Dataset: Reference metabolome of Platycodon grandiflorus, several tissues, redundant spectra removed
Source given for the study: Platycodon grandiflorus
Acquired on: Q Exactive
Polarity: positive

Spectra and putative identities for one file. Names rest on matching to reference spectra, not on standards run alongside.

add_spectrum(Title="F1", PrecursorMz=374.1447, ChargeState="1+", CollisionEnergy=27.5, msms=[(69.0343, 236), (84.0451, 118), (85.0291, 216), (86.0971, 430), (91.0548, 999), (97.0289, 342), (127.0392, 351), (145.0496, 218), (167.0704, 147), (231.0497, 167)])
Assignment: The ion is C16H24NO9+. Likely class: Organooxygen compounds. Estimated probability 1.00.
Annotated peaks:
- m/z 231.0497 C9H11O7+
- m/z 167.0704 C9H11O3+
- m/z 145.0496 C6H9O4+
- m/z 127.0392 C6H7O3+
- m/z 97.0289 C5H5O2+
- m/z 91.0548 C7H7+
- m/z 85.0291 C4H5O2+
- m/z 69.0343 C4H5O+

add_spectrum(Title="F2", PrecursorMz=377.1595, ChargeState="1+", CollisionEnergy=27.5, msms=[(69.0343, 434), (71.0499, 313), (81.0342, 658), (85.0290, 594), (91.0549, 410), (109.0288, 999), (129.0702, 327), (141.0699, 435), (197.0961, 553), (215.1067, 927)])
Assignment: Formula C20H24O7 ([M+H]+), rings plus double bonds: 9. No structure assigned.
Annotated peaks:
- m/z 215.1067 C14H15O2+
- m/z 197.0961 C14H13O+
- m/z 141.0699 C11H9+
- m/z 129.0702 C10H9+
- m/z 109.0288 C6H5O2+
- m/z 91.0549 C7H7+
- m/z 85.0290 C4H5O2+
- m/z 81.0342 C5H5O+
- m/z 71.0499 C4H7O+
- m/z 69.0343 C4H5O+

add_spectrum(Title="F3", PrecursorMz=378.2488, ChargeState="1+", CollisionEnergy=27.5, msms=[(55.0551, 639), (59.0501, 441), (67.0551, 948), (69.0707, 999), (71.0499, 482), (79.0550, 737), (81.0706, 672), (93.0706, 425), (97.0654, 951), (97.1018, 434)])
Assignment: C18H36NO7+; most likely C18H32O7 as [M+NH4]+. No structure assigned. Estimated probability 0.99.
Annotated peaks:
- m/z 97.1018 C7H13+
- m/z 97.0654 C6H9O+
- m/z 93.0706 C7H9+
- m/z 81.0706 C6H9+
- m/z 79.0550 C6H7+
- m/z 71.0499 C4H7O+
- m/z 69.0707 C5H9+
- m/z 67.0551 C5H7+
- m/z 59.0501 C3H7O+
- m/z 55.0551 C4H7+

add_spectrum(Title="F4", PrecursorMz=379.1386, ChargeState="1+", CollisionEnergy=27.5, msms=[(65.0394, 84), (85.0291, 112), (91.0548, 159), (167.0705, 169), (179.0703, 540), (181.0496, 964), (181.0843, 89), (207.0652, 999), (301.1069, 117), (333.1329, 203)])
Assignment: C19H23O8+; most likely C19H22O8 as [M+H]+. No structure assigned. Estimated probability 0.94.
Candidates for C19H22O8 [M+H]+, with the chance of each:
- COc1cc(C(=O)C(CO)c2cc(OC)c(O)c(OC)c2)cc(OC)c1O, p=18%
- COc1cc(C(=O)C(CO)Oc2c(OC)cccc2OC)cc(OC)c1O, p=7%
- something else, p=75%
Annotated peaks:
- m/z 301.1069 C17H17O5+
- m/z 207.0652 C11H11O4+
- m/z 181.0496 C9H9O4+
- m/z 179.0703 C10H11O3+
- m/z 167.0705 C9H11O3+
- m/z 91.0548 C7H7+
- m/z 85.0291 C4H5O2+
- m/z 65.0394 C5H5+

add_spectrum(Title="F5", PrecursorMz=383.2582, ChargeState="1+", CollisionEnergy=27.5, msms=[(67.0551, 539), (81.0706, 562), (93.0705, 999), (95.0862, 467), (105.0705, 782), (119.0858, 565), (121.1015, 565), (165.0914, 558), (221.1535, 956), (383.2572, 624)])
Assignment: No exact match. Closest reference: 5-[2-(furan-3-yl)ethyl]-8-hydroxy-5,6,8a-trimethyl-3,4,4a,6,7,8-hexahydronaphthalene-1-carboxylic acid, CC1CC(O)C2(C)C(C(=O)O)=CCCC2C1(C)CCc1ccoc1 ([M+H-H2O]+ 315.1955), shifted by +68.0626 (+C5H8). Ion formula C25H35O3+. The formula is firmer than the structure.
Annotated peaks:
- m/z 383.2572 C25H35O3+ (precursor)
- m/z 121.1015 C9H13+
- m/z 119.0858 C9H11+
- m/z 105.0705 C8H9+
- m/z 95.0862 C7H11+
- m/z 93.0705 C7H9+
- m/z 81.0706 C6H9+
- m/z 67.0551 C5H7+

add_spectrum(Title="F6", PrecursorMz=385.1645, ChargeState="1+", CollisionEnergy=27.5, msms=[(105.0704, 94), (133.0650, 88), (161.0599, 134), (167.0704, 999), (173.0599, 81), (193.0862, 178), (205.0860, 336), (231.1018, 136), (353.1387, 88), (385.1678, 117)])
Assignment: The ion is C22H25O6+. Estimated probability 0.93.
Annotated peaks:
- m/z 385.1678 C22H25O6+ (precursor)
- m/z 353.1387 C21H21O5+
- m/z 231.1018 C14H15O3+
- m/z 205.0860 C12H13O3+
- m/z 193.0862 C11H13O3+
- m/z 173.0599 C11H9O2+
- m/z 167.0704 C9H11O3+
- m/z 161.0599 C10H9O2+
- m/z 133.0650 C9H9O+
- m/z 105.0704 C8H9+

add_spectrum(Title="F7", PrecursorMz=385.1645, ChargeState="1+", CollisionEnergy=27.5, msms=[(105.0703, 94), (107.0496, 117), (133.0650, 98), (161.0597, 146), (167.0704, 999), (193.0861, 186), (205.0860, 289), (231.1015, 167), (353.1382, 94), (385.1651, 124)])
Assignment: The ion is C22H25O6+. Estimated probability 0.93.
Annotated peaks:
- m/z 385.1651 C22H25O6+ (precursor)
- m/z 353.1382 C21H21O5+
- m/z 231.1015 C14H15O3+
- m/z 205.0860 C12H13O3+
- m/z 193.0861 C11H13O3+
- m/z 167.0704 C9H11O3+
- m/z 161.0597 C10H9O2+
- m/z 133.0650 C9H9O+
- m/z 107.0496 C7H7O+
- m/z 105.0703 C8H9+

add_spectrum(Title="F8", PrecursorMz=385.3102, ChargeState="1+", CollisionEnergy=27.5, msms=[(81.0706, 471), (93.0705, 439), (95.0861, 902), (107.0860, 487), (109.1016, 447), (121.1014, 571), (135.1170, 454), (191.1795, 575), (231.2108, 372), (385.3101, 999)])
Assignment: The ion is C26H41O2+. Likely class: Prenol lipids. Estimated probability 1.00.
Annotated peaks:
- m/z 385.3101 C26H41O2+ (precursor)
- m/z 231.2108 C17H27+
- m/z 191.1795 C14H23+
- m/z 135.1170 C10H15+
- m/z 121.1014 C9H13+
- m/z 109.1016 C8H13+
- m/z 107.0860 C8H11+
- m/z 95.0861 C7H11+
- m/z 93.0705 C7H9+
- m/z 81.0706 C6H9+

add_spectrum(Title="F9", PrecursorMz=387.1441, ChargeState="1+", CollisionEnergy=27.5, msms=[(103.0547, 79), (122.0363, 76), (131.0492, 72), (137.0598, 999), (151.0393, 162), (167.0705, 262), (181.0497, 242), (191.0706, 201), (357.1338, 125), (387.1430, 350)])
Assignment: The ion is C21H23O7+. Estimated probability 1.00.
Annotated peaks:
- m/z 387.1430 C21H23O7+ (precursor)
- m/z 357.1338 C20H21O6+
- m/z 191.0706 C11H11O3+
- m/z 181.0497 C9H9O4+
- m/z 167.0705 C9H11O3+
- m/z 151.0393 C8H7O3+
- m/z 137.0598 C8H9O2+
- m/z 131.0492 C9H7O+
- m/z 103.0547 C8H7+

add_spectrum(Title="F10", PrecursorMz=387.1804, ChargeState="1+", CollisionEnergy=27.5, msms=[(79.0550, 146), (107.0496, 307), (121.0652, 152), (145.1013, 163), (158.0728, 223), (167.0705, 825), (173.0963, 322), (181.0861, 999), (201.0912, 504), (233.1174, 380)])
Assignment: C22H28O7, seen as [M+H-H2O]+. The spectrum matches Fragransin B2, COc1cc(C2OC(c3cc(OC)c(O)c(OC)c3)C(C)C2C)cc(OC)c1O (MSI level 2).
Annotated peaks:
- m/z 233.1174 C14H17O3+
- m/z 201.0912 C13H13O2+
- m/z 181.0861 C10H13O3+
- m/z 173.0963 C12H13O+
- m/z 167.0705 C9H11O3+
- m/z 158.0728 C11H10O+•
- m/z 145.1013 C11H13+
- m/z 121.0652 C8H9O+
- m/z 107.0496 C7H7O+
- m/z 79.0550 C6H7+

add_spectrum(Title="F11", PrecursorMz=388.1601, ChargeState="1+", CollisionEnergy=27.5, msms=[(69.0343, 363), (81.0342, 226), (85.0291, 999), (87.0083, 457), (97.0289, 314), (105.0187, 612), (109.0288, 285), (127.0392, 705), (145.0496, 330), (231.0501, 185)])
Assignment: C17H26NO9+; most likely C17H22O9 as [M+NH4]+. No structure assigned. Estimated probability 0.99.
Candidates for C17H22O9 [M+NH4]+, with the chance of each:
- O=C(O)CC(=O)OCC1OC(OCCc2ccccc2)C(O)C(O)C1O (in silico), p=15%
- something else, p=85%
Annotated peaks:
- m/z 231.0501 C9H11O7+
- m/z 145.0496 C6H9O4+
- m/z 127.0392 C6H7O3+
- m/z 109.0288 C6H5O2+
- m/z 105.0187 C3H5O4+
- m/z 97.0289 C5H5O2+
- m/z 87.0083 C3H3O3+
- m/z 85.0291 C4H5O2+
- m/z 81.0342 C5H5O+
- m/z 69.0343 C4H5O+

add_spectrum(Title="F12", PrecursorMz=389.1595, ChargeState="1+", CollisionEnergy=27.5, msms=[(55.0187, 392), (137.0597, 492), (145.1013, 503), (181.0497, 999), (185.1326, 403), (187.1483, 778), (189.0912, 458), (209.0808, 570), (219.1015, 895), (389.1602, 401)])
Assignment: The ion is C21H25O7+. Estimated probability 0.95.
Annotated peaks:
- m/z 389.1602 C21H25O7+ (precursor)
- m/z 219.1015 C13H15O3+
- m/z 209.0808 C11H13O4+
- m/z 189.0912 C12H13O2+
- m/z 187.1483 C14H19+
- m/z 185.1326 C14H17+
- m/z 181.0497 C9H9O4+
- m/z 145.1013 C11H13+
- m/z 137.0597 C8H9O2+
- m/z 55.0187 C3H3O+

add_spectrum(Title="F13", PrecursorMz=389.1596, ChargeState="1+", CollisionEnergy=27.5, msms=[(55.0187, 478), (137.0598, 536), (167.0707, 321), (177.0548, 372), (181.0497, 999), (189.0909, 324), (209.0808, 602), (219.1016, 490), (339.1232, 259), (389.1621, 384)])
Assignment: The ion is C21H25O7+. Estimated probability 1.00.
Annotated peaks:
- m/z 389.1621 C21H25O7+ (precursor)
- m/z 339.1232 C20H19O5+
- m/z 219.1016 C13H15O3+
- m/z 209.0808 C11H13O4+
- m/z 189.0909 C12H13O2+
- m/z 181.0497 C9H9O4+
- m/z 177.0548 C10H9O3+
- m/z 167.0707 C9H11O3+
- m/z 137.0598 C8H9O2+
- m/z 55.0187 C3H3O+

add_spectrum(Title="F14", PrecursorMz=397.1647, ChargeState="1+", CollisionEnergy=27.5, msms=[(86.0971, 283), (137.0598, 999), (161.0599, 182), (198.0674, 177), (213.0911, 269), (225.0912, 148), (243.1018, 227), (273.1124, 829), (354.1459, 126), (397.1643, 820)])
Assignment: Precursor ion composition C23H25O6+; no structure assigned.
Annotated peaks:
- m/z 397.1643 C23H25O6+ (precursor)
- m/z 354.1459 C21H22O5+•
- m/z 273.1124 C16H17O4+
- m/z 243.1018 C15H15O3+
- m/z 225.0912 C15H13O2+
- m/z 213.0911 C14H13O2+
- m/z 198.0674 C13H10O2+•
- m/z 161.0599 C10H9O2+
- m/z 137.0598 C8H9O2+

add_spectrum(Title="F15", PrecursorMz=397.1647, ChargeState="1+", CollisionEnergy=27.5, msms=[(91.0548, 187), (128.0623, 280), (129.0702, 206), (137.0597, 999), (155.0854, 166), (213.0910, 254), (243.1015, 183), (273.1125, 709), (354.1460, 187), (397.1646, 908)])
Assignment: Best ion formula, uncertain: C23H25O6+. Estimated probability 0.60.
Annotated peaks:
- m/z 397.1646 C23H25O6+ (precursor)
- m/z 354.1460 C21H22O5+•
- m/z 273.1125 C16H17O4+
- m/z 243.1015 C15H15O3+
- m/z 213.0910 C14H13O2+
- m/z 155.0854 C12H11+
- m/z 137.0597 C8H9O2+
- m/z 129.0702 C10H9+
- m/z 128.0623 C10H8+•
- m/z 91.0548 C7H7+

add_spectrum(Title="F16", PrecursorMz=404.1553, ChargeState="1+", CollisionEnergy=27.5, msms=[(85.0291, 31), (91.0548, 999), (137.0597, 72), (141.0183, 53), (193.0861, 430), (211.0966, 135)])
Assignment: C17H26NO10+; most likely C17H22O10 as [M+NH4]+. No structure assigned. Likely class: Organooxygen compounds. Estimated probability 0.98.
Candidates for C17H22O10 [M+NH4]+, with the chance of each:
- O=C(Cc1ccccc1)OCC(CO)OC1OC(C(=O)O)C(O)C(O)C1O (in silico), p=7%
- O=C(Cc1ccccc1)OCC(O)COC1OC(C(=O)O)C(O)C(O)C1O (in silico), p=4%
- something else, p=89%
Annotated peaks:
- m/z 211.0966 C11H15O4+
- m/z 193.0861 C11H13O3+
- m/z 141.0183 C6H5O4+
- m/z 137.0597 C8H9O2+
- m/z 91.0548 C7H7+

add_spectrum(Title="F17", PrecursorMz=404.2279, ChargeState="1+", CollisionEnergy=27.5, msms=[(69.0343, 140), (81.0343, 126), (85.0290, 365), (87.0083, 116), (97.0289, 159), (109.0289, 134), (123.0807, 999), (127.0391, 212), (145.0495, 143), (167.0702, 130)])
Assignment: C19H34NO8+; most likely C19H30O8 as [M+NH4]+. No structure assigned. Estimated probability 0.96.
Annotated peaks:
- m/z 167.0702 C9H11O3+
- m/z 145.0495 C6H9O4+
- m/z 127.0391 C6H7O3+
- m/z 123.0807 C8H11O+
- m/z 109.0289 C6H5O2+
- m/z 97.0289 C5H5O2+
- m/z 87.0083 C3H3O3+
- m/z 85.0290 C4H5O2+
- m/z 81.0343 C5H5O+
- m/z 69.0343 C4H5O+

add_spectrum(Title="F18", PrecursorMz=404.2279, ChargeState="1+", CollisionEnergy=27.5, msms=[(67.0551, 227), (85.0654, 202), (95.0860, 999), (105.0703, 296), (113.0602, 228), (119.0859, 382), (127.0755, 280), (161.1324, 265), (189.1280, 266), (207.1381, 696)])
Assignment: C19H34NO8+; most likely C19H30O8 as [M+NH4]+. No structure assigned. Estimated probability 0.96.
Annotated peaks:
- m/z 207.1381 C13H19O2+
- m/z 189.1280 C13H17O+
- m/z 161.1324 C12H17+
- m/z 127.0755 C7H11O2+
- m/z 119.0859 C9H11+
- m/z 113.0602 C6H9O2+
- m/z 105.0703 C8H9+
- m/z 95.0860 C7H11+
- m/z 85.0654 C5H9O+
- m/z 67.0551 C5H7+

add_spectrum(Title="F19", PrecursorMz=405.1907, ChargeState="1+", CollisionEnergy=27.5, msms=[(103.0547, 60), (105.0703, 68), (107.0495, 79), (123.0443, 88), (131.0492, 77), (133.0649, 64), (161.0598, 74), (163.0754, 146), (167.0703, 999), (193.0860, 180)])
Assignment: The ion is C22H29O7+. Estimated probability 1.00.
Annotated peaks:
- m/z 193.0860 C11H13O3+
- m/z 167.0703 C9H11O3+
- m/z 163.0754 C10H11O2+
- m/z 161.0598 C10H9O2+
- m/z 133.0649 C9H9O+
- m/z 131.0492 C9H7O+
- m/z 123.0443 C7H7O2+
- m/z 107.0495 C7H7O+
- m/z 105.0703 C8H9+
- m/z 103.0547 C8H7+

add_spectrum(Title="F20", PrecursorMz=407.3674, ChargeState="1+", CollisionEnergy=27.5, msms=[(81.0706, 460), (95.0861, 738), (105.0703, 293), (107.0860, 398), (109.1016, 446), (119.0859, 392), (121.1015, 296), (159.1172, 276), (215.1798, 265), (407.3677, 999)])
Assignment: The ion is C30H47+. Estimated probability 0.97.
Annotated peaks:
- m/z 407.3677 C30H47+ (precursor)
- m/z 215.1798 C16H23+
- m/z 159.1172 C12H15+
- m/z 121.1015 C9H13+
- m/z 119.0859 C9H11+
- m/z 109.1016 C8H13+
- m/z 107.0860 C8H11+
- m/z 105.0703 C8H9+
- m/z 95.0861 C7H11+
- m/z 81.0706 C6H9+

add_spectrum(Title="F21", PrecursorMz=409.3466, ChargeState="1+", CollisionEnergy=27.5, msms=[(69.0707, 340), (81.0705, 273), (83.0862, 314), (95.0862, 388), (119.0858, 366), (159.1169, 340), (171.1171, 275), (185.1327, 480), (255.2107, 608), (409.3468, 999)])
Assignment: The ion is C29H45O+. Estimated probability 0.99.
Annotated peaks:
- m/z 409.3468 C29H45O+ (precursor)
- m/z 255.2107 C19H27+
- m/z 185.1327 C14H17+
- m/z 171.1171 C13H15+
- m/z 159.1169 C12H15+
- m/z 119.0858 C9H11+
- m/z 95.0862 C7H11+
- m/z 83.0862 C6H11+
- m/z 81.0705 C6H9+
- m/z 69.0707 C5H9+

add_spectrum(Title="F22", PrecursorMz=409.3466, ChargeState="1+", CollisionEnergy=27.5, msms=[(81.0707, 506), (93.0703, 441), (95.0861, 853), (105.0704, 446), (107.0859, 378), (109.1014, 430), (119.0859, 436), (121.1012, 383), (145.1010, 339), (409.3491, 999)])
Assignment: The ion is C29H45O+. Estimated probability 0.99.
Annotated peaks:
- m/z 409.3491 C29H45O+ (precursor)
- m/z 145.1010 C11H13+
- m/z 121.1012 C9H13+
- m/z 119.0859 C9H11+
- m/z 109.1014 C8H13+
- m/z 107.0859 C8H11+
- m/z 105.0704 C8H9+
- m/z 95.0861 C7H11+
- m/z 93.0703 C7H9+
- m/z 81.0707 C6H9+

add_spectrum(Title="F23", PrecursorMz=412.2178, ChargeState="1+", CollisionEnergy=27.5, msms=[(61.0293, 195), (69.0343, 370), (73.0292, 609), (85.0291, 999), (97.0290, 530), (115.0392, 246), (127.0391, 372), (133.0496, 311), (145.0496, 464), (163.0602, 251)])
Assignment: [M+NH4]+ of C17H30O10: 3-Hexenylvicianoside, CCC=CCCOC1OC(COC2OCC(O)C(O)C2O)C(O)C(O)C1O, or an isomer much like it. Likely class: Fatty Acyls. Estimated probability 0.92.
Candidates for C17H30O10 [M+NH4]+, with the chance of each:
- 3-Hexenylvicianoside, CCC=CCCOC1OC(COC2OCC(O)C(O)C2O)C(O)C(O)C1O, p=20%
- something else, p=80%
Annotated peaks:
- m/z 163.0602 C6H11O5+
- m/z 145.0496 C6H9O4+
- m/z 133.0496 C5H9O4+
- m/z 127.0391 C6H7O3+
- m/z 115.0392 C5H7O3+
- m/z 97.0290 C5H5O2+
- m/z 85.0291 C4H5O2+
- m/z 73.0292 C3H5O2+
- m/z 69.0343 C4H5O+
- m/z 61.0293 C2H5O2+

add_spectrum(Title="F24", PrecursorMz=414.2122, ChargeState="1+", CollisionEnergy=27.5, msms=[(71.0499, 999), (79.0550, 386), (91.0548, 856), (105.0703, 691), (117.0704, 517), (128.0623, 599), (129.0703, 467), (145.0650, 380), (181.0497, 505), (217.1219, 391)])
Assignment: C20H32NO8+; most likely C20H28O8 as [M+NH4]+. No structure assigned. Estimated probability 0.98.
Annotated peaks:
- m/z 217.1219 C14H17O2+
- m/z 181.0497 C9H9O4+
- m/z 145.0650 C10H9O+
- m/z 129.0703 C10H9+
- m/z 128.0623 C10H8+•
- m/z 117.0704 C9H9+
- m/z 105.0703 C8H9+
- m/z 91.0548 C7H7+
- m/z 79.0550 C6H7+
- m/z 71.0499 C4H7O+

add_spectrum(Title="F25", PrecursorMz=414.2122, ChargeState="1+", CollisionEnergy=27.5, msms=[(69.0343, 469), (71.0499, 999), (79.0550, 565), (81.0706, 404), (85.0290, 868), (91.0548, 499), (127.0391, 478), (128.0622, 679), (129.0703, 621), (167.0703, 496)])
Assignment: C20H32NO8+; most likely C20H28O8 as [M+NH4]+. No structure assigned. Likely class: Fatty Acyls. Estimated probability 0.97.
Candidates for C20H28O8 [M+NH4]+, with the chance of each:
- Lobetyolin, CC=CC#CC#CC(O)C(C=CCCCO)OC1OC(CO)C(O)C(O)C1O, p=12%
- OCC=CC#CC#CC=CCCC(CCO)OC1OC(CO)C(O)C(O)C1O, p=6%
- CC=CC#CC#CC(OC1OC(CO)C(O)C(O)C1O)C(O)C=CCCCO, p=3%
- something else, p=79%
Annotated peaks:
- m/z 167.0703 C9H11O3+
- m/z 129.0703 C10H9+
- m/z 128.0622 C10H8+•
- m/z 127.0391 C6H7O3+
- m/z 91.0548 C7H7+
- m/z 85.0290 C4H5O2+
- m/z 81.0706 C6H9+
- m/z 79.0550 C6H7+
- m/z 71.0499 C4H7O+
- m/z 69.0343 C4H5O+

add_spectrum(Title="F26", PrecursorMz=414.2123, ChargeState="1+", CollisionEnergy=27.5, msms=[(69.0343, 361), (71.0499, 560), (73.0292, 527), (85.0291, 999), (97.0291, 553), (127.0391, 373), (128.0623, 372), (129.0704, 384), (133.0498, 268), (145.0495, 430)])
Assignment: C20H32NO8+; most likely C20H28O8 as [M+NH4]+. No structure assigned. Estimated probability 0.96.
Candidates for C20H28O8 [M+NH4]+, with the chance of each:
- Lobetyolin, CC=CC#CC#CC(O)C(C=CCCCO)OC1OC(CO)C(O)C(O)C1O, p=12%
- OCC=CC#CC#CC=CCCC(CCO)OC1OC(CO)C(O)C(O)C1O, p=6%
- CC=CC#CC#CC(OC1OC(CO)C(O)C(O)C1O)C(O)C=CCCCO, p=3%
- something else, p=79%
Annotated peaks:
- m/z 145.0495 C6H9O4+
- m/z 133.0498 C5H9O4+
- m/z 129.0704 C10H9+
- m/z 128.0623 C10H8+•
- m/z 127.0391 C6H7O3+
- m/z 97.0291 C5H5O2+
- m/z 85.0291 C4H5O2+
- m/z 73.0292 C3H5O2+
- m/z 71.0499 C4H7O+
- m/z 69.0343 C4H5O+

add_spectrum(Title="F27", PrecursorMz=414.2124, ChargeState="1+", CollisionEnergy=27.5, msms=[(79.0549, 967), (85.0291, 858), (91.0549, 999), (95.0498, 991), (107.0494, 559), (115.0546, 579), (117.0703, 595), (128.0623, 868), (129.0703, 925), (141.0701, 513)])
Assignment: C20H32NO8+; most likely C20H28O8 as [M+NH4]+. No structure assigned. Likely class: Fatty Acyls. Estimated probability 0.99.
Candidates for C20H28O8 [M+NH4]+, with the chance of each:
- Lobetyolin, CC=CC#CC#CC(O)C(C=CCCCO)OC1OC(CO)C(O)C(O)C1O, p=12%
- OCC=CC#CC#CC=CCCC(CCO)OC1OC(CO)C(O)C(O)C1O, p=6%
- CC=CC#CC#CC(OC1OC(CO)C(O)C(O)C1O)C(O)C=CCCCO, p=3%
- something else, p=79%
Annotated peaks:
- m/z 141.0701 C11H9+
- m/z 129.0703 C10H9+
- m/z 128.0623 C10H8+•
- m/z 117.0703 C9H9+
- m/z 115.0546 C9H7+
- m/z 107.0494 C7H7O+
- m/z 95.0498 C6H7O+
- m/z 91.0549 C7H7+
- m/z 85.0291 C4H5O2+
- m/z 79.0549 C6H7+

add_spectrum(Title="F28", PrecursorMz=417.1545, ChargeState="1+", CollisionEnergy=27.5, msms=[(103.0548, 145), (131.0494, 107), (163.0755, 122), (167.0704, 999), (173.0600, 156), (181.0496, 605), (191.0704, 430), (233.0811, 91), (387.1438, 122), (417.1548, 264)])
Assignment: The ion is C22H25O8+. Likely class: Furanoid lignans. Estimated probability 1.00.
Annotated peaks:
- m/z 417.1548 C22H25O8+ (precursor)
- m/z 387.1438 C21H23O7+
- m/z 233.0811 C13H13O4+
- m/z 191.0704 C11H11O3+
- m/z 181.0496 C9H9O4+
- m/z 173.0600 C11H9O2+
- m/z 167.0704 C9H11O3+
- m/z 163.0755 C10H11O2+
- m/z 131.0494 C9H7O+
- m/z 103.0548 C8H7+

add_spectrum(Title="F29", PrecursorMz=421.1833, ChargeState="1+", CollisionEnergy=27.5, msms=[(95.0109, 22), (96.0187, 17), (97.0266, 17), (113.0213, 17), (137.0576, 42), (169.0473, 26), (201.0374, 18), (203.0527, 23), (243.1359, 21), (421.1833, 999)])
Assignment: C20H30NaO8+; most likely C20H30O8 as [M+Na]+. No structure assigned. Estimated probability 0.97.
Annotated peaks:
- m/z 421.1833 C20H30NaO8+ (precursor)
- m/z 243.1359 C14H20NaO2+
- m/z 203.0527 C6H12NaO6+
- m/z 201.0374 C6H10NaO6+
- m/z 169.0473 C6H10NaO4+
- m/z 137.0576 C6H10NaO2+
- m/z 113.0213 C3H6NaO3+
- m/z 97.0266 C3H6NaO2+
- m/z 95.0109 C3H4NaO2+

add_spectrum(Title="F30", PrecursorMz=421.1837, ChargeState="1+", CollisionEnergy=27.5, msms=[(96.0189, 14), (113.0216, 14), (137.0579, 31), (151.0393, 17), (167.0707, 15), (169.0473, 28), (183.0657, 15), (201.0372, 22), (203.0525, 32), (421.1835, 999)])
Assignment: C20H30NaO8+; most likely C20H30O8 as [M+Na]+. No structure assigned. Estimated probability 0.99.
Annotated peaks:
- m/z 421.1835 C20H30NaO8+ (precursor)
- m/z 203.0525 C6H12NaO6+
- m/z 201.0372 C6H10NaO6+
- m/z 183.0657 C9H11O4+
- m/z 169.0473 C6H10NaO4+
- m/z 167.0707 C9H11O3+
- m/z 151.0393 C8H7O3+
- m/z 137.0579 C6H10NaO2+
- m/z 113.0216 C3H6NaO3+

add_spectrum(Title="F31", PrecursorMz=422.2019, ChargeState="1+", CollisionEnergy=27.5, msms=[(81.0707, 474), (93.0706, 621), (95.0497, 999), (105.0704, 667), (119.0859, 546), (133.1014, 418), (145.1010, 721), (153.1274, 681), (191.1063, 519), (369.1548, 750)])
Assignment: C18H32NO10+; most likely C18H28O10 as [M+NH4]+. No structure assigned. Estimated probability 0.94.
Candidates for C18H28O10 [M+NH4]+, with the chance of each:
- O=C(O)CCCCCCCC1OC(O)CC1C1(O)C(=O)OC2C(O)COC21O, p=12%
- something else, p=88%
Annotated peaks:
- m/z 369.1548 C18H25O8+
- m/z 191.1063 C12H15O2+
- m/z 153.1274 C10H17O+
- m/z 145.1010 C11H13+
- m/z 133.1014 C10H13+
- m/z 119.0859 C9H11+
- m/z 105.0704 C8H9+
- m/z 95.0497 C6H7O+
- m/z 93.0706 C7H9+
- m/z 81.0707 C6H9+

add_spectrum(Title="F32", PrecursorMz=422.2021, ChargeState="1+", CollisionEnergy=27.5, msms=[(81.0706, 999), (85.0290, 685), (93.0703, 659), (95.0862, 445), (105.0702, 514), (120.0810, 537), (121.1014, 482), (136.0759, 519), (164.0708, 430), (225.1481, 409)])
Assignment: The ion is C18H32NO10+. Estimated probability 0.94.
Annotated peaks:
- m/z 225.1481 C13H21O3+
- m/z 164.0708 C9H10NO2+
- m/z 121.1014 C9H13+
- m/z 105.0702 C8H9+
- m/z 95.0862 C7H11+
- m/z 93.0703 C7H9+
- m/z 85.0290 C4H5O2+
- m/z 81.0706 C6H9+

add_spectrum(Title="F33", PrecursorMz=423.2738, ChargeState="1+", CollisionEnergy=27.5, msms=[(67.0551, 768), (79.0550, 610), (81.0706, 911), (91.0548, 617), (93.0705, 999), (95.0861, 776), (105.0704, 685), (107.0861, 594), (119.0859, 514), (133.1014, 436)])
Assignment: The ion is C24H39O6+. Estimated probability 0.99.
Annotated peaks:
- m/z 133.1014 C10H13+
- m/z 119.0859 C9H11+
- m/z 107.0861 C8H11+
- m/z 105.0704 C8H9+
- m/z 95.0861 C7H11+
- m/z 93.0705 C7H9+
- m/z 91.0548 C7H7+
- m/z 81.0706 C6H9+
- m/z 79.0550 C6H7+
- m/z 67.0551 C5H7+

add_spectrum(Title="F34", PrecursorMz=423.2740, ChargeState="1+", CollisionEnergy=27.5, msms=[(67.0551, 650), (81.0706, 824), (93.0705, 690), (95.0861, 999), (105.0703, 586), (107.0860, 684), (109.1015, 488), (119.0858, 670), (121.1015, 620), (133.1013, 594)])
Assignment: The ion is C24H39O6+. Estimated probability 0.98.
Annotated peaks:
- m/z 133.1013 C10H13+
- m/z 121.1015 C9H13+
- m/z 119.0858 C9H11+
- m/z 109.1015 C8H13+
- m/z 107.0860 C8H11+
- m/z 105.0703 C8H9+
- m/z 95.0861 C7H11+
- m/z 93.0705 C7H9+
- m/z 81.0706 C6H9+
- m/z 67.0551 C5H7+

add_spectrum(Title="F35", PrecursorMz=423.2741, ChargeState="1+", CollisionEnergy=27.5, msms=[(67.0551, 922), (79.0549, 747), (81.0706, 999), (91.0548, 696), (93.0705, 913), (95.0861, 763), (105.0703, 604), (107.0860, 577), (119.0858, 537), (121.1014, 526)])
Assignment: The ion is C24H39O6+. Estimated probability 0.99.
Annotated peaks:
- m/z 121.1014 C9H13+
- m/z 119.0858 C9H11+
- m/z 107.0860 C8H11+
- m/z 105.0703 C8H9+
- m/z 95.0861 C7H11+
- m/z 93.0705 C7H9+
- m/z 91.0548 C7H7+
- m/z 81.0706 C6H9+
- m/z 79.0549 C6H7+
- m/z 67.0551 C5H7+

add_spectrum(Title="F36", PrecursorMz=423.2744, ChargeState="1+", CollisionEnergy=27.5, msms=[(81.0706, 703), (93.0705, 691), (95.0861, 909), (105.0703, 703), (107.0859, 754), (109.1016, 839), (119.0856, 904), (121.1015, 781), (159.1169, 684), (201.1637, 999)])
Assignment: Formula only (level 4): ion C24H39O6+; adduct uncertain.
Annotated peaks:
- m/z 201.1637 C15H21+
- m/z 159.1169 C12H15+
- m/z 121.1015 C9H13+
- m/z 119.0856 C9H11+
- m/z 109.1016 C8H13+
- m/z 107.0859 C8H11+
- m/z 105.0703 C8H9+
- m/z 95.0861 C7H11+
- m/z 93.0705 C7H9+
- m/z 81.0706 C6H9+

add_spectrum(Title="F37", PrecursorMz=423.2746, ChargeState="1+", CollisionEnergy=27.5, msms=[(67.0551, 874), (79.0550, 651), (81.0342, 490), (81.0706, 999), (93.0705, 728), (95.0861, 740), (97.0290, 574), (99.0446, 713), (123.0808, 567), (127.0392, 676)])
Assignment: The ion is C24H39O6+. Estimated probability 0.98.
Annotated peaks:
- m/z 127.0392 C6H7O3+
- m/z 123.0808 C8H11O+
- m/z 99.0446 C5H7O2+
- m/z 97.0290 C5H5O2+
- m/z 95.0861 C7H11+
- m/z 93.0705 C7H9+
- m/z 81.0706 C6H9+
- m/z 81.0342 C5H5O+
- m/z 79.0550 C6H7+
- m/z 67.0551 C5H7+

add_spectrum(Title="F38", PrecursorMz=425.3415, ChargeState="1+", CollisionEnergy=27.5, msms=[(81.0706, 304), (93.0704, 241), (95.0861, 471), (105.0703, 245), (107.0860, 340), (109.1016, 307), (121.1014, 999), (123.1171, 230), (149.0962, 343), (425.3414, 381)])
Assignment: The ion is C29H45O2+. Estimated probability 1.00.
Annotated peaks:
- m/z 425.3414 C29H45O2+ (precursor)
- m/z 149.0962 C10H13O+
- m/z 123.1171 C9H15+
- m/z 121.1014 C9H13+
- m/z 109.1016 C8H13+
- m/z 107.0860 C8H11+
- m/z 105.0703 C8H9+
- m/z 95.0861 C7H11+
- m/z 93.0704 C7H9+
- m/z 81.0706 C6H9+
